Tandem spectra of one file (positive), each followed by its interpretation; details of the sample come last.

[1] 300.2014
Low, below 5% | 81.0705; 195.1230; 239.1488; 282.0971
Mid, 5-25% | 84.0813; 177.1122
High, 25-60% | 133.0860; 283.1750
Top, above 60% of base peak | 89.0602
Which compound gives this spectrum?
Best structure, with high confidence: Hexaethylene glycol, OCCOCCOCCOCCOCCOCCO (C12H26O7, [M+NH4]+). Class: Organooxygen compounds. (p = 0.94). Eluted at 156 s.
Structure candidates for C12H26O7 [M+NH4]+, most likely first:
Hexaethylene glycol, OCCOCCOCCOCCOCCOCCO: 94%
other: 6%
Peak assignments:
89.0602 C4H9O2+ from *CCOCCO
133.0860 C6H13O3+ from *CCOCCOCCO
283.1750 C12H27O7+ (NH3 lost)

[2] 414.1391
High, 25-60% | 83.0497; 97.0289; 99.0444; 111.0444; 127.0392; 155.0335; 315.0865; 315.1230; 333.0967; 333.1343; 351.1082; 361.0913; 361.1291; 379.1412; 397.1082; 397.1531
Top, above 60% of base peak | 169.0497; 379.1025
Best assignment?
The ion is C18H24NO10+. (p = 0.99). Eluted at 159 s.
Peak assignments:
83.0497 C5H7O+
97.0289 C5H5O2+
99.0444 C5H7O2+
111.0444 C6H7O2+
127.0392 C6H7O3+
155.0335 C7H7O4+
169.0497 C8H9O4+
315.0865 C17H15O6+ (CH9NO4 lost)
333.0967 C17H17O7+ (CH7NO3 lost)
351.1082 C17H19O8+ (CH5NO2 lost)
379.1025 C18H19O9+ (H2O + NH3 lost)

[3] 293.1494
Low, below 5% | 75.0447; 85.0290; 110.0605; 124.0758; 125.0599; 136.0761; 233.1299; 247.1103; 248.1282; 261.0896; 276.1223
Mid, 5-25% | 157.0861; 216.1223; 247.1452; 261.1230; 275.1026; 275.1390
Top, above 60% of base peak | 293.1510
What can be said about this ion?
The ion is C15H21N2O4+. (p = 1.00). Eluted at 161 s.
Peak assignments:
75.0447 C3H7O2+
85.0290 C4H5O2+
110.0605 C6H8NO+ (C9H13NO3 lost)
124.0758 C7H10NO+ (C8H11NO3 lost)
125.0599 C7H9O2+ (C8H12N2O2 lost)
136.0761 C8H10NO+ (C7H11NO3 lost)
157.0861 C8H13O3+ (C7H8N2O lost)
233.1299 C13H17N2O2+ (C2H4O2 lost)
247.1452 C14H19N2O2+ (CH2O2 lost)
248.1282 C14H18NO3+ (CH3NO lost)
261.1230 C14H17N2O3+ (CH4O lost)
275.1390 C15H19N2O3+ (H2O lost)
293.1510 C15H21N2O4+ (precursor)

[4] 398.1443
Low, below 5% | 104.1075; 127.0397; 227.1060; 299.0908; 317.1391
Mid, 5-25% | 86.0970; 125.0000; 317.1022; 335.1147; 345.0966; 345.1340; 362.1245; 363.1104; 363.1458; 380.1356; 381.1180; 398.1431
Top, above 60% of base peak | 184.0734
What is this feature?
The ion is best explained as C18H24NO9+. Eluted at 163 s.
Peak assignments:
184.0734 C9H12O4+•
317.1022 C17H17O6+ (CH7NO3 lost)
345.0966 C18H17O7+ (2 H2O + NH3 lost)
362.1245 C18H20NO7+ (2 H2O lost)
380.1356 C18H22NO8+ (H2O lost)
381.1180 C18H21O9+ (NH3 lost)
398.1431 C18H24NO9+ (precursor)

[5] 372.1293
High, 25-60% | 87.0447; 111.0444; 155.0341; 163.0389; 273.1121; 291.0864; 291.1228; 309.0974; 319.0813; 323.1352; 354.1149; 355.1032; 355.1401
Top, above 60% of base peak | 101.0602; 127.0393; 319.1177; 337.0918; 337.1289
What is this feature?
The ion is C16H22NO9+. (p = 0.99). Eluted at 166 s.
Peak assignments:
87.0447 C4H7O2+
101.0602 C5H9O2+
111.0444 C6H7O2+
127.0393 C6H7O3+
155.0341 C7H7O4+
163.0389 C9H7O3+
291.0864 C15H15O6+ (CH7NO3 lost)
309.0974 C15H17O7+ (CH5NO2 lost)
319.0813 C16H15O7+ (2 H2O + NH3 lost)
337.0918 C16H17O8+ (H2O + NH3 lost)
355.1032 C16H19O9+ (NH3 lost)

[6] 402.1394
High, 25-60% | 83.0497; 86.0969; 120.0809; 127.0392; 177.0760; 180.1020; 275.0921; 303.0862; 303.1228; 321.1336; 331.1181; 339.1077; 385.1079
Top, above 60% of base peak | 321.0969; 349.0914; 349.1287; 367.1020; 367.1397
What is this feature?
The ion is C17H24NO10+. (p = 0.99). Eluted at 170 s.
Peak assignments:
83.0497 C5H7O+
127.0392 C6H7O3+
177.0760 C7H13O5+
180.1020 C10H14NO2+
275.0921 C15H15O5+ (C2H9NO5 lost)
303.0862 C16H15O6+ (CH9NO4 lost)
321.0969 C16H17O7+ (CH7NO3 lost)
339.1077 C16H19O8+ (CH5NO2 lost)
367.1020 C17H19O9+ (H2O + NH3 lost)

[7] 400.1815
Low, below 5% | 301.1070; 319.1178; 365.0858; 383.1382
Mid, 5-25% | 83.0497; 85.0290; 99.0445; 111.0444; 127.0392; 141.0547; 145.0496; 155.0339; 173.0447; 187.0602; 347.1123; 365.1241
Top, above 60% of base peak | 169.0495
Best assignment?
Likely formula C15H26O11 ([M+NH4]+, ion C15H30NO11+). Class: Organooxygen compounds. (p = 0.96). Eluted at 171 s.
Peak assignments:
83.0497 C5H7O+
85.0290 C4H5O2+
99.0445 C5H7O2+
111.0444 C6H7O2+
127.0392 C6H7O3+
141.0547 C7H9O3+
145.0496 C6H9O4+
155.0339 C7H7O4+
169.0495 C8H9O4+
173.0447 C7H9O5+
187.0602 C8H11O5+

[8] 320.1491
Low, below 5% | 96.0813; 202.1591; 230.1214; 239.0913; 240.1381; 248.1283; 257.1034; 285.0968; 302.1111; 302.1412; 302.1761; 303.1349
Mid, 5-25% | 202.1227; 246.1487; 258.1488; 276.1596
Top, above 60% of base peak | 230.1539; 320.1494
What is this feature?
Likely formula C17H21NO5 ([M+H]+, ion C17H22NO5+). (p = 0.88). Eluted at 172 s.
Peak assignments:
96.0813 C6H10N+
202.1227 C13H16NO+ (C4H6O4 lost)
202.1591 C14H20N+ (C3H2O5 lost)
230.1539 C15H20NO+ (C2H2O4 lost)
239.0913 C12H15O5+ (C5H7N lost)
240.1381 C16H18NO+ (CH4O4 lost)
246.1487 C15H20NO2+ (C2H2O3 lost)
258.1488 C16H20NO2+ (CH2O3 lost)
276.1596 C16H22NO3+ (CO2 lost)
320.1494 C17H22NO5+ (precursor)

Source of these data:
Source given for the study: environmental samples
Mass spectrometer: Q Exactive
Preparation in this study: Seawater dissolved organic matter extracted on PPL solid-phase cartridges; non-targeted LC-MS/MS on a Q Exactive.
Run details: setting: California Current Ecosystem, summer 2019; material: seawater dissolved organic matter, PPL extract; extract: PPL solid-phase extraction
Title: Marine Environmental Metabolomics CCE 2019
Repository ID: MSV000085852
